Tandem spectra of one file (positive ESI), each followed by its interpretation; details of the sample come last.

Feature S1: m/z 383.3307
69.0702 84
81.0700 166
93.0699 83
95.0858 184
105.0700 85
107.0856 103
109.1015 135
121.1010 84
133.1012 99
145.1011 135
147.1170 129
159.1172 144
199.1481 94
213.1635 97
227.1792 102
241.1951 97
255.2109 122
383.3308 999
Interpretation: Ion formula C27H43O+; adduct and structure open. Class: Steroids and steroid derivatives. Observed at 313 s.
Peak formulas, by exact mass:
- 69.0702 = C5H9+
- 81.0700 = C6H9+
- 93.0699 = C7H9+
- 95.0858 = C7H11+
- 105.0700 = C8H9+
- 107.0856 = C8H11+
- 109.1015 = C8H13+
- 121.1010 = C9H13+
- 133.1012 = C10H13+
- 145.1011 = C11H13+
- 147.1170 = C11H15+
- 159.1172 = C12H15+
- 199.1481 = C15H19+
- 213.1635 = C16H21+
- 227.1792 = C17H23+
- 241.1951 = C18H25+
- 255.2109 = C19H27+
- 383.3308 = precursor

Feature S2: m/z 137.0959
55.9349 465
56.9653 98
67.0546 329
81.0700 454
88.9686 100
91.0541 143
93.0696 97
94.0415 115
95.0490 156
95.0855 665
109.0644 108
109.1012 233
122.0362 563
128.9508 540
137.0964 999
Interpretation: Ion formula C9H13O+; adduct and structure open. Observed at 341 s.
Peak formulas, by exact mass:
- 67.0546 = C5H7+ (C4H6O lost)
- 81.0700 = C6H9+ (C3H4O lost)
- 91.0541 = C7H7+ (C2H6O lost)
- 93.0696 = C7H9+ (C2H4O lost)
- 94.0415 = C6H6O+•
- 95.0490 = C6H7O+ (C3H6 lost)
- 95.0855 = C7H11+ (C2H2O lost)
- 109.0644 = C7H9O+ (C2H4 lost)
- 109.1012 = C8H13+ (CO lost)
- 137.0964 = precursor

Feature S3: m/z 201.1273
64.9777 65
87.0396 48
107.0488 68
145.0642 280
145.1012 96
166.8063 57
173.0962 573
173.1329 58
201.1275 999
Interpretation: Ion formula C14H17O+; adduct and structure open. Observed at 307 s.
Peak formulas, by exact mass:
- 107.0488 = C7H7O+ (C7H10 lost)
- 145.0642 = C10H9O+ (C4H8 lost)
- 145.1012 = C11H13+ (C3H4O lost)
- 173.0962 = C12H13O+ (C2H4 lost)
- 173.1329 = C13H17+ (CO lost)
- 201.1275 = precursor
Candidates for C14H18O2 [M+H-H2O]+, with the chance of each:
- 3-(4-ethoxyphenyl)cyclohex-2-en-1-ol, CCOc1ccc(C2=CC(O)CCC2)cc1 (0.09)
- cyclopenten-1-yl-(4-ethoxyphenyl)methanol, CCOc1ccc(C(O)C2=CCCC2)cc1 (0.05)
- 6-(4-ethoxyphenyl)bicyclo[3.1.0]hexan-6-ol, CCOc1ccc(C2(O)C3CCCC32)cc1 (0.03)
- 1-(4-ethoxyphenyl)cyclohex-2-en-1-ol, CCOc1ccc(C2(O)C=CCCC2)cc1 (0.03)
- other (0.80)

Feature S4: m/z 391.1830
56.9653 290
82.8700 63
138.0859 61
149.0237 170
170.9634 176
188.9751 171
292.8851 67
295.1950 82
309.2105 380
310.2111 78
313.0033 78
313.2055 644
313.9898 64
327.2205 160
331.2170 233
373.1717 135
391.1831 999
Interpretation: No annotation. Observed at 364 s.

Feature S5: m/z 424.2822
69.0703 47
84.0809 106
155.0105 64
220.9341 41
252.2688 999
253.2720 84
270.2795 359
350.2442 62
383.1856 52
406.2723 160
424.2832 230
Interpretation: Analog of LPE O-16:1; mass difference -14.0157, -CH2. Ion C20H43NO6P+, neutral C20H42NO6P. Suggests one CH2 fewer (demethylated form or lower homolog). The formula is firmer than the structure. Observed at 360 s.
Peak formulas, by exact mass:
- 69.0703 = C5H9+
- 84.0809 = C5H10N+
- 155.0105 = C3H8O5P+
- 252.2688 = C17H34N+
- 270.2795 = C17H36NO+
- 406.2723 = C20H41NO5P+ (H2O lost)
- 424.2832 = precursor

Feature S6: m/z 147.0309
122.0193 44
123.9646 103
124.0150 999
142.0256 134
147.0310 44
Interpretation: No confident match or formula. Observed at 351 s.

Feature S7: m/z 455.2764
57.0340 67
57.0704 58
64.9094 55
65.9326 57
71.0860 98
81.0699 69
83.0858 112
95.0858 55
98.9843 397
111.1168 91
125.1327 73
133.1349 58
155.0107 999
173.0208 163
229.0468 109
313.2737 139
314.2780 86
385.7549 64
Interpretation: C21H44O8P+; most likely C21H43O8P as [M+H]+. No structure assigned. Class: Glycerophospholipids. Observed at 371 s.
Peak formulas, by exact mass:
- 57.0340 = C3H5O+
- 57.0704 = C4H9+
- 71.0860 = C5H11+
- 81.0699 = C6H9+
- 83.0858 = C6H11+
- 95.0858 = C7H11+
- 98.9843 = H4O4P+
- 111.1168 = C8H15+
- 125.1327 = C9H17+
- 155.0107 = C3H8O5P+
- 173.0208 = C3H10O6P+
- 229.0468 = C6H14O7P+
- 313.2737 = C19H37O3+

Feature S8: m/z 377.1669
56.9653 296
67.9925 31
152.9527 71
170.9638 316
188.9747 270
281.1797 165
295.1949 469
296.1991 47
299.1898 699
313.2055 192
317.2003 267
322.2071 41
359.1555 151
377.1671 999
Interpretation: No annotation. Observed at 349 s.

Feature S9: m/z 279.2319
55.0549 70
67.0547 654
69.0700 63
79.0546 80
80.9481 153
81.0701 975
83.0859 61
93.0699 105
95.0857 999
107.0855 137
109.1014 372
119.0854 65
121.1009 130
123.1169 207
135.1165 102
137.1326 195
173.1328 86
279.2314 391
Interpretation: Ion formula C18H31O2+; adduct and structure open. Class: Fatty Acyls. Observed at 379 s.
Peak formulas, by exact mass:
- 55.0549 = C4H7+
- 67.0547 = C5H7+
- 69.0700 = C5H9+
- 79.0546 = C6H7+
- 81.0701 = C6H9+
- 83.0859 = C6H11+
- 93.0699 = C7H9+
- 95.0857 = C7H11+
- 107.0855 = C8H11+
- 109.1014 = C8H13+
- 119.0854 = C9H11+
- 121.1009 = C9H13+
- 123.1169 = C9H15+
- 135.1165 = C10H15+
- 137.1326 = C10H17+
- 279.2314 = precursor

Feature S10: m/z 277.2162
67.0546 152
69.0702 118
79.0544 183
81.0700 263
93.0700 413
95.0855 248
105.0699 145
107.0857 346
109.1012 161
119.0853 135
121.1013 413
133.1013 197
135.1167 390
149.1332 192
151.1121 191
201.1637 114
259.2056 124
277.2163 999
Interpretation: Ion formula C18H29O2+; adduct and structure open. Observed at 316 s.
Peak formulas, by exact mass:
- 67.0546 = C5H7+
- 69.0702 = C5H9+
- 79.0544 = C6H7+
- 81.0700 = C6H9+
- 93.0700 = C7H9+
- 95.0855 = C7H11+
- 105.0699 = C8H9+
- 107.0857 = C8H11+
- 109.1012 = C8H13+
- 119.0853 = C9H11+
- 121.1013 = C9H13+
- 133.1013 = C10H13+
- 135.1167 = C10H15+
- 149.1332 = C11H17+
- 151.1121 = C10H15O+
- 201.1637 = C15H21+ (C3H8O2 lost)
- 259.2056 = C18H27O+ (H2O lost)
- 277.2163 = precursor

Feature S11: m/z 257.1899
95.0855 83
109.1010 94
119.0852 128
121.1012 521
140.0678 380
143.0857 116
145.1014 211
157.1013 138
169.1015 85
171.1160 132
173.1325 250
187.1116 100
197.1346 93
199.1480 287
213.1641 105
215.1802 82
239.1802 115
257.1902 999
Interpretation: Ion formula C18H25O+; adduct and structure open. Class: Prenol lipids. Observed at 315 s.
Peak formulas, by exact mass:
- 95.0855 = C7H11+
- 109.1010 = C8H13+
- 119.0852 = C9H11+
- 121.1012 = C9H13+
- 143.0857 = C11H11+
- 145.1014 = C11H13+
- 157.1013 = C12H13+
- 169.1015 = C13H13+ (C5H12O lost)
- 171.1160 = C13H15+ (C5H10O lost)
- 173.1325 = C13H17+ (C5H8O lost)
- 187.1116 = C13H15O+ (C5H10 lost)
- 199.1480 = C15H19+ (C3H6O lost)
- 213.1641 = C16H21+ (C2H4O lost)
- 215.1802 = C16H23+ (C2H2O lost)
- 239.1802 = C18H23+ (H2O lost)
- 257.1902 = precursor
Candidates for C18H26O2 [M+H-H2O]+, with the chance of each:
- CC(=O)C=CC=C(C)C=CC1=C(C)C(O)CCC1(C)C (0.15)
- CC(=O)C=CC=C(C)C=CC1C(C)=CC(O)CC1(C)C (0.11)
- other (0.74)

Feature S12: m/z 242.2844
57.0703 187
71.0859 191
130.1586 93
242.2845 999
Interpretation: Ion formula C16H36N+; adduct and structure open. Class: Organonitrogen compounds. Observed at 324 s.
Peak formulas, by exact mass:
- 57.0703 = C4H9+
- 71.0859 = C5H11+
- 130.1586 = C8H20N+
- 242.2845 = precursor

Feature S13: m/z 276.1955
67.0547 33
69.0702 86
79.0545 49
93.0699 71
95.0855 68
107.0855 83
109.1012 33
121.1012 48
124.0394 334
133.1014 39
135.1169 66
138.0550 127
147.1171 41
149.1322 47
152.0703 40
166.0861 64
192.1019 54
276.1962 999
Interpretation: C17H26NO2+; most likely C17H25NO2 as [M+H]+. No structure assigned. Observed at 364 s.
Peak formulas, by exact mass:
- 67.0547 = C5H7+
- 69.0702 = C5H9+
- 79.0545 = C6H7+
- 93.0699 = C7H9+
- 95.0855 = C7H11+
- 107.0855 = C8H11+
- 109.1012 = C8H13+
- 121.1012 = C9H13+
- 124.0394 = C6H6NO2+
- 133.1014 = C10H13+
- 135.1169 = C10H15+
- 138.0550 = C7H8NO2+
- 147.1171 = C11H15+
- 149.1322 = C11H17+
- 152.0703 = C8H10NO2+
- 166.0861 = C9H12NO2+
- 192.1019 = C11H14NO2+ (C6H12 lost)
- 276.1962 = precursor
Candidates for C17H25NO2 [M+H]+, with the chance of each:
- CCC1Oc2cc[nH]c(=O)c2C2C(C)CC(C)CC12C (0.10)
- CC1CC(C)C2c3c(ccn(O)c3=O)CC(C)C2(C)C1 (0.08)
- CCC1C2c3c(cc[nH]c3=O)OC1(C)CC(C)CC2C (0.06)
- other (0.76)

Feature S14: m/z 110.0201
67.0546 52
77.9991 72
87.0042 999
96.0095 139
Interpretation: Not annotated. Observed at 365 s.

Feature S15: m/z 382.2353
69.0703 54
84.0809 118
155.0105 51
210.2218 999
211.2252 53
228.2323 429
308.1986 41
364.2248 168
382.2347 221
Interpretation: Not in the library, but it fragments like LPE O-16:1 offset by -56.0626 = -C4H8. Formula C17H36NO6P, [M+H]+. Suggests C4H8 fewer (shorter chain). The link is tentative. Observed at 311 s.
Peak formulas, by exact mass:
- 69.0703 = C5H9+
- 84.0809 = C5H10N+
- 155.0105 = C3H8O5P+
- 210.2218 = C14H28N+
- 228.2323 = C14H30NO+
- 308.1986 = C14H31NO4P+ (C3H6O2 lost)
- 364.2248 = C17H35NO5P+ (H2O lost)
- 382.2347 = precursor

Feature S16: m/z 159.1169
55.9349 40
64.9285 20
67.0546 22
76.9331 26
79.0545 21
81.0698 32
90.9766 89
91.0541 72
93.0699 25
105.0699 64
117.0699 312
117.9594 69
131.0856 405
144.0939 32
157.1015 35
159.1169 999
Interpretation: Ion formula C12H15+; adduct and structure open. Observed at 323 s.
Peak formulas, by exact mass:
- 67.0546 = C5H7+ (C7H8 lost)
- 79.0545 = C6H7+ (C6H8 lost)
- 81.0698 = C6H9+ (C6H6 lost)
- 91.0541 = C7H7+ (C5H8 lost)
- 93.0699 = C7H9+ (C5H6 lost)
- 105.0699 = C8H9+ (C4H6 lost)
- 117.0699 = C9H9+ (C3H6 lost)
- 131.0856 = C10H11+ (C2H4 lost)
- 159.1169 = precursor

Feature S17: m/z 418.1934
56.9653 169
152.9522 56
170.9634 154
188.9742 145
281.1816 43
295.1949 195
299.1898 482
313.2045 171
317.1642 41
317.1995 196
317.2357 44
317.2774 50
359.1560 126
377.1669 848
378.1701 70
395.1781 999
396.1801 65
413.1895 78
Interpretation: Unassigned. Observed at 348 s.

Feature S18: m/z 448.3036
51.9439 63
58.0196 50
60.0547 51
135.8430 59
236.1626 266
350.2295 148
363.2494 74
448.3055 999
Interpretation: No confident match or formula. Observed at 348 s.

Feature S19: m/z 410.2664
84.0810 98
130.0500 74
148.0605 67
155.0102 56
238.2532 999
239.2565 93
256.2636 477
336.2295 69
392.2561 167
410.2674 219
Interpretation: Lipid LPE O-14:1 (C19H40NO6P, [M+H]+); chains and positions are not fixed. Observed at 342 s.
Peak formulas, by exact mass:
- 84.0810 = C5H10N+
- 130.0500 = C5H8NO3+
- 155.0102 = C3H8O5P+
- 238.2532 = C16H32N+
- 256.2636 = C16H34NO+
- 336.2295 = C16H35NO4P+ (C3H6O2 lost)
- 392.2561 = C19H39NO5P+ (H2O lost)
- 410.2674 = precursor

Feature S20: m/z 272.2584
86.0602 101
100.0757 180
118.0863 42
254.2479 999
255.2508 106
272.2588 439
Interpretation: C16H34NO2+; most likely C16H33NO2 as [M+H]+. No structure assigned. Observed at 310 s.
Peak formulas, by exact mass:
- 86.0602 = C4H8NO+
- 100.0757 = C5H10NO+
- 118.0863 = C5H12NO2+
- 254.2479 = C16H32NO+ (H2O lost)
- 272.2588 = precursor
Candidates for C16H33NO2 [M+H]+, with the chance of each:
- CCCCCCCCCCCCN1CCOC(O)C1 (in silico) (0.11)
- other (0.89)

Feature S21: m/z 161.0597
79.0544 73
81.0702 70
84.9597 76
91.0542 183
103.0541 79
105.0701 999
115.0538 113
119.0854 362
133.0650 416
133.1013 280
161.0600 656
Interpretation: Ion formula C10H9O2+; adduct and structure open. Observed at 317 s.
Peak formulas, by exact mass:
- 79.0544 = C6H7+ (C4H2O2 lost)
- 91.0542 = C7H7+ (C3H2O2 lost)
- 103.0541 = C8H7+ (C2H2O2 lost)
- 105.0701 = C8H9+ (C2O2 lost)
- 115.0538 = C9H7+ (CH2O2 lost)
- 133.0650 = C9H9O+ (CO lost)
- 161.0600 = precursor
Candidates, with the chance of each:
- 2-Methoxycinnamic acid, COc1ccccc1C=CC(=O)O as [M+H-H2O]+ (0.18)
- 6-Methylcoumarin, Cc1ccc2oc(=O)ccc2c1 as [M+H]+ (0.03)
- other (0.79)

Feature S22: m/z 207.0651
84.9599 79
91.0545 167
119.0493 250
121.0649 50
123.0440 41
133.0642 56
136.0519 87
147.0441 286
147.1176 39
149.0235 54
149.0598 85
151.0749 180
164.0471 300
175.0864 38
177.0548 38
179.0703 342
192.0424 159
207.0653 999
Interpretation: C11H11O4+; most likely C11H10O4 as [M+H]+. No structure assigned. Observed at 319 s.
Peak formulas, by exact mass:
- 91.0545 = C7H7+
- 119.0493 = C8H7O+ (C3H4O3 lost)
- 121.0649 = C8H9O+ (C3H2O3 lost)
- 123.0440 = C7H7O2+ (C4H4O2 lost)
- 133.0642 = C9H9O+ (C2H2O3 lost)
- 136.0519 = C8H8O2+•
- 147.0441 = C9H7O2+ (C2H4O2 lost)
- 149.0235 = C8H5O3+ (C3H6O lost)
- 149.0598 = C9H9O2+ (C2H2O2 lost)
- 151.0749 = C9H11O2+ (C2O2 lost)
- 164.0471 = C9H8O3+•
- 177.0548 = C10H9O3+ (CH2O lost)
- 179.0703 = C10H11O3+ (CO lost)
- 192.0424 = C10H8O4+•
- 207.0653 = precursor

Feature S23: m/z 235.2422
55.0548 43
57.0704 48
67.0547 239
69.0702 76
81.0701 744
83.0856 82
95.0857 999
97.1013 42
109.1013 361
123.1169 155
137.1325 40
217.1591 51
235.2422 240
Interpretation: Ion formula C17H31+; adduct and structure open. Observed at 380 s.
Peak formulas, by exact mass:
- 55.0548 = C4H7+
- 57.0704 = C4H9+
- 67.0547 = C5H7+
- 69.0702 = C5H9+
- 81.0701 = C6H9+
- 83.0856 = C6H11+
- 95.0857 = C7H11+
- 97.1013 = C7H13+
- 109.1013 = C8H13+
- 123.1169 = C9H15+
- 137.1325 = C10H17+ (C7H14 lost)
- 235.2422 = precursor
Candidates, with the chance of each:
- heptadeca-8,10-dien-7-ol, CCCCCCC=CC=CC(O)CCCCCC as [M+H-H2O]+ (0.07)
- heptadeca-9,11-dien-8-ol, CCCCCC=CC=CC(O)CCCCCCC as [M+H-H2O]+ (0.07)
- heptadeca-7,9-dien-6-ol, CCCCCCCC=CC=CC(O)CCCCC as [M+H-H2O]+ (0.07)
- 3Z,6Z,9Z-Heptadecatriene, CCC=CCC=CCC=CCCCCCCC as [M+H]+ (0.07)
- other (0.72)

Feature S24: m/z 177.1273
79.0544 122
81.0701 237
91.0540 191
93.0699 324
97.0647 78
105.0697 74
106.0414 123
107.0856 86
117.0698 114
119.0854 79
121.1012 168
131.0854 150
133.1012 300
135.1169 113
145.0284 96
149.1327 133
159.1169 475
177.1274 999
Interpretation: Ion formula C12H17O+; adduct and structure open. Observed at 323 s.
Peak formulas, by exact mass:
- 79.0544 = C6H7+ (C6H10O lost)
- 81.0701 = C6H9+ (C6H8O lost)
- 91.0540 = C7H7+ (C5H10O lost)
- 93.0699 = C7H9+ (C5H8O lost)
- 97.0647 = C6H9O+ (C6H8 lost)
- 105.0697 = C8H9+ (C4H8O lost)
- 106.0414 = C7H6O+•
- 107.0856 = C8H11+ (C4H6O lost)
- 117.0698 = C9H9+ (C3H8O lost)
- 119.0854 = C9H11+ (C3H6O lost)
- 121.1012 = C9H13+ (C3H4O lost)
- 131.0854 = C10H11+ (C2H6O lost)
- 133.1012 = C10H13+ (C2H4O lost)
- 135.1169 = C10H15+ (C2H2O lost)
- 149.1327 = C11H17+ (CO lost)
- 159.1169 = C12H15+ (H2O lost)
- 177.1274 = precursor

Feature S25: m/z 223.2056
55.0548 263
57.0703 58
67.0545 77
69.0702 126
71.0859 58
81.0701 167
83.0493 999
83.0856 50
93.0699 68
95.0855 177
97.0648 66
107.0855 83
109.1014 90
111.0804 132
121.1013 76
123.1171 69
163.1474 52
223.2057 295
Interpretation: Ion formula C15H27O+; adduct and structure open. Observed at 313 s.
Peak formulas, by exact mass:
- 55.0548 = C4H7+
- 57.0703 = C4H9+
- 67.0545 = C5H7+
- 69.0702 = C5H9+
- 71.0859 = C5H11+
- 81.0701 = C6H9+
- 83.0493 = C5H7O+
- 83.0856 = C6H11+
- 93.0699 = C7H9+
- 95.0855 = C7H11+
- 97.0648 = C6H9O+
- 107.0855 = C8H11+
- 109.1014 = C8H13+
- 111.0804 = C7H11O+
- 121.1013 = C9H13+
- 123.1171 = C9H15+
- 163.1474 = C12H19+ (C3H8O lost)
- 223.2057 = precursor

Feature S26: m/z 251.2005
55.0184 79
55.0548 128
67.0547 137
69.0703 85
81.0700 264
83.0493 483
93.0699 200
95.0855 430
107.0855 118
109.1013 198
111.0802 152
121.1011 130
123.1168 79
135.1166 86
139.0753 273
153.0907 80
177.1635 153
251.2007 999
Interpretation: Ion formula C16H27O2+; adduct and structure open. Observed at 312 s.
Peak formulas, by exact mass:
- 55.0184 = C3H3O+
- 55.0548 = C4H7+
- 67.0547 = C5H7+
- 69.0703 = C5H9+
- 81.0700 = C6H9+
- 83.0493 = C5H7O+
- 93.0699 = C7H9+
- 95.0855 = C7H11+
- 107.0855 = C8H11+
- 109.1013 = C8H13+
- 111.0802 = C7H11O+
- 121.1011 = C9H13+
- 123.1168 = C9H15+
- 135.1166 = C10H15+
- 139.0753 = C8H11O2+
- 153.0907 = C9H13O2+ (C7H14 lost)
- 177.1635 = C13H21+ (C3H6O2 lost)
- 251.2007 = precursor

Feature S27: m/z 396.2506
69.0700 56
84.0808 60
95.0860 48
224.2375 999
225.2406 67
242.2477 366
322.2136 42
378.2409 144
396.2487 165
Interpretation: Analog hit: LPE O-16:1 | [M+H]+ | delta -42.0470 | -C3H6. Ion C18H39NO6P+, neutral C18H38NO6P. Suggests C3H6 fewer (shorter chain). The formula is firmer than the structure. Observed at 324 s.
Peak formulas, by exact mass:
- 69.0700 = C5H9+
- 84.0808 = C5H10N+
- 95.0860 = C7H11+
- 224.2375 = C15H30N+
- 242.2477 = C15H32NO+
- 322.2136 = C15H33NO4P+ (C3H6O2 lost)
- 378.2409 = C18H37NO5P+ (H2O lost)
- 396.2487 = precursor

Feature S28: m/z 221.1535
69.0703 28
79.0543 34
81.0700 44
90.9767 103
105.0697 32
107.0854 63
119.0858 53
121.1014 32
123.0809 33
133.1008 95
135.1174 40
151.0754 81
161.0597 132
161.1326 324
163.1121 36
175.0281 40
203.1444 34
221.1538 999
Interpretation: Ion formula C14H21O2+; adduct and structure open. Observed at 323 s.
Peak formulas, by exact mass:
- 69.0703 = C5H9+
- 79.0543 = C6H7+
- 81.0700 = C6H9+
- 105.0697 = C8H9+
- 107.0854 = C8H11+
- 119.0858 = C9H11+
- 121.1014 = C9H13+
- 123.0809 = C8H11O+ (C6H10O lost)
- 133.1008 = C10H13+ (C4H8O2 lost)
- 135.1174 = C10H15+ (C4H6O2 lost)
- 151.0754 = C9H11O2+ (C5H10 lost)
- 161.1326 = C12H17+ (C2H4O2 lost)
- 163.1121 = C11H15O+ (C3H6O lost)
- 221.1538 = precursor

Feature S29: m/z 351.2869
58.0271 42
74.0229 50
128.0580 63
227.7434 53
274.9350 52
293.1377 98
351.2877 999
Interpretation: Unknown. Observed at 368 s.

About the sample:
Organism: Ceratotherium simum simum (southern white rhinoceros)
Instrument: Q Exactive
This injection: method: C18 reverse phase, positive ESI, Q Exactive; setting: zoo; extract: methanol-water (1:1); health: healthy; sex: female; material: feces; latitude and longitude as deposited: 32.88 N, 117.23 W
Project: SD Zoo - Rhino fecal samples 2019
